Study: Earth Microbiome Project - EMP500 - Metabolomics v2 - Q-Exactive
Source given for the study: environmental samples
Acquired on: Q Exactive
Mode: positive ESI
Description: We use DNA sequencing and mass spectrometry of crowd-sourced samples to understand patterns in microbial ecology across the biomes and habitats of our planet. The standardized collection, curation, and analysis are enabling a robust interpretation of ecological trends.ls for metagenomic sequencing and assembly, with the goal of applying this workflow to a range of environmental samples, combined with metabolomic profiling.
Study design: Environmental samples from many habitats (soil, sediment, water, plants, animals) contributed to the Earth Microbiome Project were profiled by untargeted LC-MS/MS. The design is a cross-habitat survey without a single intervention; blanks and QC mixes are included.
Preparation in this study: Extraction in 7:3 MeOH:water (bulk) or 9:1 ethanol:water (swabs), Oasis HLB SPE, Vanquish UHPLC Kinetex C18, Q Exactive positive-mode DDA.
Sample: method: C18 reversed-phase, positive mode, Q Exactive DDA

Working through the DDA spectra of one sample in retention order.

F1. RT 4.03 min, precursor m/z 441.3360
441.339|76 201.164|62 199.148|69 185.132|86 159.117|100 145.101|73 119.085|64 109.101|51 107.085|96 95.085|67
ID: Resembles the [M+H]+ spectrum of 9-acetyl-17-hydroxy-10,14-dimethyl-20-oxahexacyclo[11.9.0.0<2,10>.0<4,9>.0<14, 19>.0<19,21>]docosane (CC(=O)C12CCCCC1CC1C3CC4OC45CC(O)CCC5(C)C3CCC12C, m/z 387.2894); the precursor differs by +C4H6. Likely C29H44O3, observed as [M+H]+. The formula is firmer than the structure.
Assigned peaks: 441.339 C29H45O3+ precursor | 201.164 C15H21+ | 199.148 C15H19+ | 185.132 C14H17+ | 159.117 C12H15+ | 119.085 C9H11+ | 109.101 C8H13+ | 107.085 C8H11+ | 95.085 C7H11+

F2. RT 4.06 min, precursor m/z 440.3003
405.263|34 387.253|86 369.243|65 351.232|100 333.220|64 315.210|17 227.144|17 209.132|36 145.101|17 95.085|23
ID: Ion C24H42NO6+, likely [M+NH4]+ of C24H38O6; structure open. Class: Steroids and steroid derivatives. (p = 0.97).
Ranked candidates for C24H38O6 [M+NH4]+: 0.15 CC(CCC(=O)O)C1CCC2C3C(=O)C(O)C4CC(O)CCC4(C)C3CC(O)C12C | 0.03 CC(CCC(=O)O)C1CCC2C3C(O)CC4CC(=O)C(O)CC4(C)C3CC(O)C12C | 0.82 other
Assigned peaks: 405.263 C24H37O5+ loss of H2O + NH3 | 387.253 C24H35O4+ loss of 2 H2O + NH3 | 369.243 C24H33O3+ loss of H9NO3 | 351.232 C24H31O2+ loss of H11NO4 | 227.144 C16H19O+ | 209.132 C16H17+ | 95.085 C7H11+

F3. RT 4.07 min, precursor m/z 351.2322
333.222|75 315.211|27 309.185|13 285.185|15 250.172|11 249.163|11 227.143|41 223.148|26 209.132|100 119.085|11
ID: Tentative composition C24H31O2+. (p = 0.73).
Assigned peaks: 333.222 C24H29O+ loss of H2O | 315.211 C24H27+ loss of 2 H2O | 309.185 C21H25O2+ loss of C3H6 | 285.185 C19H25O2+ loss of C5H6 | 250.172 C19H22+• | 249.163 C19H21+ | 227.143 C16H19O+ | 223.148 C17H19+ | 209.132 C16H17+ | 119.085 C9H11+

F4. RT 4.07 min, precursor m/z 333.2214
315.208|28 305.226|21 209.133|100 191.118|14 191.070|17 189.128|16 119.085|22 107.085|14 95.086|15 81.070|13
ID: Not annotated.

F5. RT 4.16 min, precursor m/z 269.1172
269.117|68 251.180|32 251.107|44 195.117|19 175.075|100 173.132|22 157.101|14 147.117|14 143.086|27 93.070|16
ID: The ion is C17H17O3+. (p = 1.00).
Ranked candidates for C17H18O4 [M+H-H2O]+: 0.30 Diphenolic acid, CC(CCC(=O)O)(c1ccc(O)cc1)c1ccc(O)cc1 | 0.70 other
Assigned peaks: 269.117 C17H17O3+ precursor | 251.107 C17H15O2+ loss of H2O | 195.117 C15H15+ loss of C2H2O3 | 175.075 C11H11O2+ loss of C6H6O | 157.101 C12H13+ | 143.086 C11H11+ | 93.070 C7H9+

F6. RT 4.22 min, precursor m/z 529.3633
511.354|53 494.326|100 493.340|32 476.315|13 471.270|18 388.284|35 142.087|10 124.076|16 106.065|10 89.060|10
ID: The ion is C31H49N2O5+. Class: Steroids and steroid derivatives. (p = 0.91).
Assigned peaks: 511.354 C31H47N2O4+ loss of H2O | 494.326 C31H44NO4+ loss of H2O + NH3 | 476.315 C31H42NO3+ loss of 2 H2O + NH3 | 388.284 C24H38NO3+ | 142.087 C7H12NO2+ | 124.076 C7H10NO+ | 106.065 C7H8N+

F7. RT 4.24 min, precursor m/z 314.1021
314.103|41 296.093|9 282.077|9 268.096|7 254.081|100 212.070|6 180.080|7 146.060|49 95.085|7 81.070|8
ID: The ion is C17H16NO5+. (p = 0.99).
Assigned peaks: 314.103 C17H16NO5+ precursor | 282.077 C16H12NO4+ loss of CH4O | 254.081 C15H12NO3+ loss of C2H4O2 | 212.070 C13H10NO2+ | 180.080 C13H10N+ | 146.060 C9H8NO+ | 95.085 C7H11+ | 81.070 C6H9+

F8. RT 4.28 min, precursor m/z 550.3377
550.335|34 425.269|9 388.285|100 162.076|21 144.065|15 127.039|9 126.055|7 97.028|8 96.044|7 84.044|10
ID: Tentative composition C30H48NO8+. Another ion of the same compound would help confirm this. (p = 0.68).
Assigned peaks: 550.335 C30H48NO8+ precursor | 425.269 C27H37O4+ | 388.285 C24H38NO3+ | 162.076 C6H12NO4+ | 127.039 C6H7O3+ | 97.028 C5H5O2+

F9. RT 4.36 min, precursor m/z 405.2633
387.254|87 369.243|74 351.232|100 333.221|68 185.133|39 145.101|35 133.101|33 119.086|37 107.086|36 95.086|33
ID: Ion C24H37O5+, likely [M+H]+ of C24H36O5; structure open. Class: Steroids and steroid derivatives. (p = 0.84).
Assigned peaks: 387.254 C24H35O4+ loss of H2O | 369.243 C24H33O3+ loss of 2 H2O | 351.232 C24H31O2+ loss of 3 H2O | 333.221 C24H29O+ loss of H8O4 | 185.133 C14H17+ | 119.086 C9H11+ | 107.086 C8H11+ | 95.086 C7H11+

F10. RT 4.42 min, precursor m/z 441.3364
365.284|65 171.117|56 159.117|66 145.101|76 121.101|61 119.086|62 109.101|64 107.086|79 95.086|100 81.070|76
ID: Unknown.

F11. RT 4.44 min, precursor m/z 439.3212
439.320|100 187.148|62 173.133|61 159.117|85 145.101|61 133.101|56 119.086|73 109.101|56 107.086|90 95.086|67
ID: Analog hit: 9-acetyl-17-hydroxy-10,14-dimethyl-20-oxahexacyclo[11.9.0.0<2,10>.0<4,9>.0<14, 19>.0<19,21>]docosane | CC(=O)C12CCCCC1CC1C3CC4OC45CC(O)CCC5(C)C3CCC12C | [M+H-H2O]+ | delta +70.0419 | +C4H6O. Ion formula C29H43O3+. The scaffold is a hypothesis.
Assigned peaks: 439.320 C29H43O3+ precursor | 187.148 C14H19+ | 173.133 C13H17+ | 159.117 C12H15+ | 119.086 C9H11+ | 109.101 C8H13+ | 107.086 C8H11+ | 95.086 C7H11+

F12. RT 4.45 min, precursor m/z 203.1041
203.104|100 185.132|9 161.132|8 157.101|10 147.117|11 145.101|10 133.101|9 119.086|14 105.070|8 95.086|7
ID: The ion is C11H16NaO2+. (p = 0.91).
Assigned peaks: 203.104 C11H16NaO2+ precursor | 119.086 C9H11+ loss of C2H5NaO2 | 105.070 C8H9+ loss of C3H7NaO2 | 95.086 C7H11+
